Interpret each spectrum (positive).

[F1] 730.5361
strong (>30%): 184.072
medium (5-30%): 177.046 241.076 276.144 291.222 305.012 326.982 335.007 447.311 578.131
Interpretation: Level 3: PC 32:2 | C40H76NO8P | [M+H]+. Only the total of carbons and double bonds is known. Retention time: 382 s.

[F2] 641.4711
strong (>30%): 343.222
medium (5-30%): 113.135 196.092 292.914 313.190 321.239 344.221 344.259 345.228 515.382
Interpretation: Not annotated. Retention time: 469 s.

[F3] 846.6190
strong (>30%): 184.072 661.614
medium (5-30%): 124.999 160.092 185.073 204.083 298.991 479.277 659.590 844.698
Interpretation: Fragments are those of a phosphatidylserine. Mass fits PS 40:1, C46H88NO10P, as [M+H]+. Retention time: 487 s.
Assigned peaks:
- 479.277 C23H44O8P+
- 661.614 C43H81O4+

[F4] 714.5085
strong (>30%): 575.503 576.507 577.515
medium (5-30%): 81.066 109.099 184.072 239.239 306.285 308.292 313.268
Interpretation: The ion is C39H73NO8P+. (p = 0.95). Retention time: 521 s.
Assigned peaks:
- 109.099 C8H13+
- 308.292 C20H38NO+
- 575.503 C37H67O4+
- 577.515 C37H69O4+

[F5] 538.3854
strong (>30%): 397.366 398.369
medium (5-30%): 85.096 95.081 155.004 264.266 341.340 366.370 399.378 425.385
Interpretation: Lipid: LPE 22:0 (C27H56NO7P, [M+H]+). The spectrum gives chain length, not branching or attachment site. Retention time: 523 s.
Assigned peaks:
- 264.266 C18H34N+
- 341.340 C22H45O2+
- 366.370 C24H48NO+
- 397.366 C25H49O3+

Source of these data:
Source given for the study: Homo sapiens
MS platform: maXis
Preparation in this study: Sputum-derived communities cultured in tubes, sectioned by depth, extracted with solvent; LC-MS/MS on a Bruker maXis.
Treatment: untreated
Material: sputum culture section
Title: 3D WinCF Tubes
